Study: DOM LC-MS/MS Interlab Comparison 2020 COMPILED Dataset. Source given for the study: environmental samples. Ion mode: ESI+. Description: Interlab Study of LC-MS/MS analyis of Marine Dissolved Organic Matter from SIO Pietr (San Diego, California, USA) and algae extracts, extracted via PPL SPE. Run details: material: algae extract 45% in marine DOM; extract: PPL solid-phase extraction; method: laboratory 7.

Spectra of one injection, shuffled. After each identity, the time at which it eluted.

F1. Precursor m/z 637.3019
strong (>30%): 637.3027 [precursor] 605.2764 [C36H37N4O5+ loss of CH4O] 578.2844 545.2552 [C34H33N4O3+ loss of C3H8O3]
medium (5-30%): 577.2809 [C35H37N4O4+ loss of C2H4O2] 573.2497 [C35H33N4O4+ loss of C2H8O2] 563.2643 535.2707 [C33H35N4O3+] 503.2448 459.2172 [C29H31O5+]
Likely formula C37H40N4O6 ([M+H]+, ion C37H41N4O6+). Class: Tetrapyrroles and derivatives. RT = 746 s.
Possible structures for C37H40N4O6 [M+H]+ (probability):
C=Cc1c(C)c2cc3nc(c(CC(=O)OC)c4nc(cc5[nH]c(cc1[nH]2)c(C)c5CC)C(C)=C4C(=O)OC)C(=CCC(=O)OC)C3C 0.26
C=Cc1c(C)c2cc3nc(c(CCC(=O)OC)c4nc(cc5[nH]c(cc1[nH]2)c(C)c5CC)C(C)=C4C(=O)OC)C(CCC(=O)O)=C3C 0.03
other 0.71

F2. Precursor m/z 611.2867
strong (>30%): 611.2855 [precursor] 567.2967 [C34H39N4O4+ loss of CO2]
medium (5-30%): 593.2761 [C35H37N4O5+ loss of H2O] 535.2703 [C33H35N4O3+ loss of C2H4O3] 503.2438 [C31H35O6+] 480.2493 [C27H34N3O5+] 465.2286 421.2373
weak (<5%): 491.2021 63.0314
Likely formula C35H38N4O6 ([M+H]+, ion C35H39N4O6+). Class: Tetrapyrroles and derivatives. RT = 704 s.
Possible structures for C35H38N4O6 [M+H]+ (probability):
CCC1c2cc3[nH]c4c(c3C)C(=O)C(C(=O)O)c4c3nc(cc4[nH]c(cc(n2)C1C)c(C(C)=O)c4C)C(C)C3CCC(=O)OC 0.19
CCC1c2cc3[nH]c4c(c3C)C(=O)C(C(=O)OC)c4c3nc(cc4[nH]c(cc(n2)C1C)c(C(C)=O)c4C)C(C)C3CCC(=O)O 0.04
other 0.77

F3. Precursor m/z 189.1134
strong (>30%): 189.1134 [precursor] 148.0870 [C8H10N3+ loss of C2H3N] 107.0608 [C6H7N2+ loss of C4H6N2]
medium (5-30%): 144.9893 143.9808 137.9675 136.9600 121.9730 120.9652 66.0345 [C4H4N+]
The ion is C10H13N4+. RT = 862 s

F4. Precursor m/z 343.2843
strong (>30%): 279.2318 [C18H31O2+ loss of C2H8O2] 201.1484 [C11H21O3+] 169.1224 [C10H17O2+] 137.0962 [C9H13O+] 127.1119 [C8H15O+] 119.0858 [C9H11+] 109.1015 [C8H13+] 95.0860 [C7H11+] 83.0861 [C6H11+] 57.0707 [C4H9+]
Likely formula C20H38O4 ([M+H]+, ion C20H39O4+). RT = 678 s

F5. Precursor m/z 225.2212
strong (>30%): 113.0964 [C7H13O+] 109.1015 [C8H13+] 99.0809 [C6H11O+] 95.0860 [C7H11+] 85.0653 [C5H9O+] 81.0704 [C6H9+] 71.0862 [C5H11+] 71.0498 [C4H7O+] 69.0705 [C5H9+] 57.0707 [C4H9+]
The ion is C15H29O+. RT = 669 s

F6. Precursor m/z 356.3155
strong (>30%): 310.3103 [C20H40NO+ loss of CH2O2] 83.0861 [C6H11+]
medium (5-30%): 293.2832 275.2732 [C20H35+ loss of CH7NO3] 97.1017 [C7H13+] 95.0859 [C7H11+] 81.0704 [C6H9+] 71.0862 [C5H11+] 69.0706 [C5H9+] 57.0706 [C4H9+]
Likely formula C21H41NO3 ([M+H]+, ion C21H42NO3+). RT = 686 s

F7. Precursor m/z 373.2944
strong (>30%): 309.2424 [C19H33O3+ loss of C2H8O2] 277.2162 [C18H29O2+ loss of C3H12O3] 189.1121 [C9H17O4+] 179.1437 [C12H19O+] 111.0807 [C7H11O+] 83.0860 [C6H11+] 81.0704 [C6H9+] 69.0705 [C5H9+] 67.0548 [C5H7+] 57.0707 [C4H9+]
Likely formula C21H40O5 ([M+H]+, ion C21H41O5+). RT = 672 s

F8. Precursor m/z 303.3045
strong (>30%): 303.3047 [precursor] 135.1170 [C10H15+] 121.1014 [C9H13+] 95.0860 [C7H11+] 81.0705 [C6H9+]
medium (5-30%): 149.1326 [C11H17+] 109.1015 [C8H13+] 107.0859 [C8H11+] 93.0703 [C7H9+] 67.0549 [C5H7+]
The ion is C22H39+. RT = 722 s.
Possible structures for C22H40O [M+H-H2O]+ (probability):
2-ethyl-3-[(2Z,5Z)-octadeca-2,5-dienyl]oxirane, CCCCCCCCCCCCC=CCC=CCC1OC1CC 0.05
CCC=CCC=CCC=CC(O)CCCCCCCCCCC (in silico) 0.03
2-dodecyl-3-[(2Z,5Z)-octa-2,5-dienyl]oxirane, CCC=CCC=CCC1OC1CCCCCCCCCCCC 0.03
other 0.89

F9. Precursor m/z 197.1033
strong (>30%): 197.1029 [precursor] 179.1070 179.0927 [C8H11N4O+ loss of H2O] 155.0929 [C6H11N4O+ loss of C2H2O] 137.0823 [C6H9N4+ loss of C2H4O2] 113.0825 [C4H9N4+ loss of C4H4O2]
medium (5-30%): 135.1168 133.1015 107.0858 96.0561 [C4H6N3+]
Likely formula C8H12N4O2 ([M+H]+, ion C8H13N4O2+). RT = 786 s

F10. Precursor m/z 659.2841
strong (>30%): 659.2843 [precursor]
medium (5-30%): 629.2736 [C36H38N4NaO5+ loss of CH2O] 628.2659 [C36H37N4NaO5+•] 542.2298 [C31H32N3O6+] 527.2044 [C28H30N3NaO6+•] 509.1954 133.0862 89.0602
weak (<5%): 627.2559 585.2493 [C34H34N4NaO4+ loss of C3H6O2]
Likely formula C37H40N4O6 ([M+Na]+, ion C37H40N4NaO6+). Class: Tetrapyrroles and derivatives. Another ion of the same compound would help confirm this. RT = 746 s

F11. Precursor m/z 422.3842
strong (>30%): 103.0758 [C5H11O2+] 85.1017 [C6H13+] 71.0862 [C5H11+] 59.0499 [C3H7O+] 57.0707 [C4H9+]
medium (5-30%): 405.3570 271.2631 169.1951 [C12H25+] 99.1173 [C7H15+] 87.0811 [C5H11O+]
Likely formula C23H48O5 ([M+NH4]+, ion C23H52NO5+). RT = 715 s

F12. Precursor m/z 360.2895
strong (>30%): 360.2891 [precursor] 328.2634 [C22H34NO+ loss of CH4O] 300.2686 [C21H34N+ loss of C2H4O2]
medium (5-30%): 310.2527
The ion is C23H38NO2+. RT = 754 s

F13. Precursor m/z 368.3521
strong (>30%): 368.3521 [precursor]
medium (5-30%): 350.3415 111.1171 [C8H15+] 97.1015 [C7H13+] 95.0858 [C7H11+] 83.0860 [C6H11+] 81.0704 [C6H9+] 69.0705 [C5H9+] 57.0706 [C4H9+] 55.0550 [C4H7+]
The ion is C23H46NO2+. Class: Fatty Acyls. RT = 664 s

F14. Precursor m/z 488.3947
strong (>30%): 271.2266 [C16H31O3+] 203.1279 [C10H19O4+]
medium (5-30%): 285.2426 [C17H33O3+] 253.2163 [C16H29O2+] 235.2057 [C16H27O+] 217.1951 [C16H25+] 125.0963 [C8H13O+] 109.1014 [C8H13+] 97.1015 [C7H13+] 83.0860 [C6H11+]
Likely formula C27H50O6 ([M+NH4]+, ion C27H54NO6+). Class: Fatty Acyls. RT = 747 s

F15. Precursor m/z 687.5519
strong (>30%): 350.2691 [C21H36NO3+] 338.2689 [C20H36NO3+] 144.0656 [C6H10NO3+] 126.0551 [C6H8NO2+] 96.0448 [C5H6NO+] 84.0449 [C4H6NO+]
medium (5-30%): 669.5412 [C38H73N2O7+ loss of H2O] 398.2901 [C22H40NO5+] 380.2797 320.2581
Likely formula C38H74N2O8 ([M+H]+, ion C38H75N2O8+). RT = 769 s.
Possible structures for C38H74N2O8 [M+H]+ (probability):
CC(C)CCCCCCCCCCC(O)CC(=O)NC1C(O)OC(CO)C(O)C1NC(=O)CC(O)CCCCCCCCCCC(C)C (in silico) 0.06
CCCCCCCCCCCCCC(O)CC(=O)NC1C(O)OC(CO)C(O)C1NC(=O)CC(O)CCCCCCCCCCCCC (in silico) 0.05
other 0.89

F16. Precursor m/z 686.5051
strong (>30%): 133.0860 [C6H13O3+] 89.0602 [C4H9O2+] 73.0290 [C3H5O2+]
medium (5-30%): 686.5023 [precursor] 459.2799 [C20H43O11+] 205.1071 [C9H17O5+] 177.1123 [C8H17O4+]
weak (<5%): 487.2752 [C21H43O12+] 107.0706 [C4H11O3+] 87.0445 [C4H7O2+]
Likely formula C34H68O12 ([M+NH4]+, ion C34H72NO12+). Class: Carboxylic acids and derivatives. RT = 688 s.
Possible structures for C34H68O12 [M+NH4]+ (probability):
CCCCCCCCCCCCCOCCOCCOCCOCCOCCOCCOCCOCCOCCOCCC(=O)O 0.17
CCCCCCCCCCCCCOCCOCCOCCOCCOCCOCCOCCOCCOCCOCCOC=O (in silico) 0.12
other 0.71

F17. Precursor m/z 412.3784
strong (>30%): 366.3730 [C24H48NO+ loss of CH2O2] 349.3466 [C24H45O+ loss of CH5NO2] 97.1016 [C7H13+] 83.0861 [C6H11+] 69.0705 [C5H9+]
medium (5-30%): 135.1170 [C10H15+] 95.0860 [C7H11+] 81.0705 [C6H9+] 71.0862 [C5H11+] 57.0706 [C4H9+]
Likely formula C25H49NO3 ([M+H]+, ion C25H50NO3+). RT = 758 s.
Possible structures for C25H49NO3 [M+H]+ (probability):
25-amino-25-oxopentacosanoic acid, NC(=O)CCCCCCCCCCCCCCCCCCCCCCCC(=O)O 0.10
other 0.90

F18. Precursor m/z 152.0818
strong (>30%): 152.0819 [precursor] 122.0716 [C6H8N3+ loss of CH2O] 110.0716 [C5H8N3+ loss of C2H2O]
medium (5-30%): 134.0717 [C7H8N3+ loss of H2O] 111.0919 111.0558 [C5H7N2O+ loss of C2H3N] 111.0207 97.0765 [C5H9N2+ loss of C2HNO] 83.0610 [C4H7N2+ loss of C3H3NO] 70.0658 [C4H8N+ loss of C3H2N2O]
The ion is C7H10N3O+. RT = 789 s

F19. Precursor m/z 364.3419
strong (>30%): 151.0966 [C6H15O4+] 103.0756 [C5H11O2+] 89.0602 85.1017 [C6H13+] 71.0862 [C5H11+] 59.0498 [C3H7O+] 57.0707 [C4H9+]
medium (5-30%): 97.1014 [C7H13+] 87.0811 [C5H11O+] 86.0970
The ion is C20H46NO4+. RT = 699 s

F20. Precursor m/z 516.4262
strong (>30%): 313.2730 299.2581 [C18H35O3+] 281.2474 [C18H33O2+] 263.2370 [C18H31O+] 245.2265 [C18H29+] 173.1172 [C9H17O3+] 109.1016 [C8H13+] 97.1016 [C7H13+]
medium (5-30%): 95.0862 [C7H11+] 83.0861 [C6H11+]
Likely formula C29H54O6 ([M+NH4]+, ion C29H58NO6+). RT = 788 s

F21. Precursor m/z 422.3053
strong (>30%): 422.2998 404.2951 [C28H38NO+ loss of H2O] 376.2998 [C27H38N+ loss of CH2O2]
medium (5-30%): 89.0601
weak (<5%): 376.3489
The ion is C28H40NO2+. RT = 735 s

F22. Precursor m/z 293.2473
strong (>30%): 293.2471 [precursor] 123.1170 [C9H15+] 109.1015 [C8H13+] 95.0859 [C7H11+] 81.0704 [C6H9+] 67.0549 [C5H7+]
medium (5-30%): 137.1326 [C10H17+] 121.1014 [C9H13+] 107.0858 [C8H11+] 93.0703 [C7H9+]
The ion is C19H33O2+. Class: Fatty Acyls. RT = 662 s

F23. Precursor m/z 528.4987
strong (>30%): 510.4879 [C32H64NO3+ loss of H2O] 284.2945 266.2841 [C18H36N+]
medium (5-30%): 492.4771 254.2841 [C17H36N+] 244.2269 [C14H30NO2+] 95.0859 [C7H11+] 83.0860 [C6H11+] 81.0704 [C6H9+] 60.0451 [C2H6NO+]
Likely formula C32H65NO4 ([M+H]+, ion C32H66NO4+). Class: Sphingolipids. RT = 809 s

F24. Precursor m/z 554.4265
strong (>30%): 327.2012 133.0860 [C6H13O3+] 89.0602 [C4H9O2+] 73.0290 [C3H5O2+]
medium (5-30%): 355.1963 [C15H31O9+] 205.1069 [C9H17O5+] 177.1123 [C8H17O4+] 107.0703 [C4H11O3+]
weak (<5%): 283.1743 239.1490 [C10H23O6+]
Likely formula C28H56O9 ([M+NH4]+, ion C28H60NO9+). RT = 694 s.
Possible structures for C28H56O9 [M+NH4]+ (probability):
CCCCCCCCCCCCCC(=O)OCCOCCOCCOCCOCCOCCOCCO 0.25
other 0.75

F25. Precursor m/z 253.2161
strong (>30%): 109.1015 [C8H13+] 97.1016 [C7H13+] 95.0860 [C7H11+] 85.0653 [C5H9O+] 83.0861 [C6H11+] 81.0704 [C6H9+] 71.0498 [C4H7O+] 69.0705 [C5H9+] 67.0549 [C5H7+] 57.0707 [C4H9+]
The ion is C16H29O2+. Class: Fatty Acyls. RT = 668 s

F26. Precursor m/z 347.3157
strong (>30%): 85.1016 [C6H13+] 71.0862 [C5H11+] 59.0499 [C3H7O+] 57.0706 [C4H9+]
medium (5-30%): 103.0757 [C5H11O2+] 95.0861 [C7H11+] 89.0601 87.0810 [C5H11O+] 81.0706 [C6H9+] 69.0705 [C5H9+]
Likely formula C20H42O4 ([M+H]+, ion C20H43O4+). Class: Organooxygen compounds. RT = 701 s

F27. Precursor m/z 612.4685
strong (>30%): 371.2274 133.0861 [C6H13O3+] 89.0602 [C4H9O2+] 73.0290 [C3H5O2+]
medium (5-30%): 612.4678 [precursor] 399.2229 [C17H35O10+] 205.1070 [C9H17O5+] 177.1122 [C8H17O4+] 130.0864
weak (<5%): 87.0445 [C4H7O2+]
Likely formula C31H62O10 ([M+NH4]+, ion C31H66NO10+). RT = 708 s

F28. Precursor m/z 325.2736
strong (>30%): 293.2470 123.1171 [C9H15+] 121.1014 [C9H13+] 109.1015 [C8H13+] 95.0859 [C7H11+] 81.0704 [C6H9+] 69.0705 [C5H9+] 67.0549 [C5H7+]
medium (5-30%): 325.2742 [precursor] 83.0861 [C6H11+]
Level 3: related to FA 20:3;O2, with +H2 -O (-13.9793 Da). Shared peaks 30, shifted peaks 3. Likely C20H36O3, observed as [M+H]+. Most simply a carbonyl reduced to CH2, position undetermined. The scaffold is a hypothesis. RT = 702 s

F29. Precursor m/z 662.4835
strong (>30%): 454.4255 [C28H56NO3+]
medium (5-30%): 472.4362 [C28H58NO4+] 436.4150 [C28H54NO2+] 284.2949 [C18H38NO+] 266.2842 [C18H36N+] 188.1647 [C10H22NO2+] 95.0859 [C7H11+] 81.0705 [C6H9+] 60.0452 [C2H6NO+]
weak (<5%): 536.2748
Ion formula probably C35H68NO10+. RT = 720 s

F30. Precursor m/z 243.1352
strong (>30%): 220.1195 202.1087 [C10H12N5+ loss of C2H3N] 179.0931 161.0824 [C8H9N4+ loss of C4H6N2]
medium (5-30%): 243.1367 [precursor] 201.9756 178.9598 132.9674
weak (<5%): 196.9692
The ion is C12H15N6+. Another ion of the same compound would help confirm this. RT = 786 s

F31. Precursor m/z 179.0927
strong (>30%): 137.0822 [C6H9N4+ loss of C2H2O]
medium (5-30%): 179.0927 [precursor] 97.0401 [C4H5N2O+ loss of C4H6N2] 95.0608 [C5H7N2+ loss of C3H4N2O] 56.0139 [C2H2NO+]
The ion is C8H11N4O+. RT = 747 s
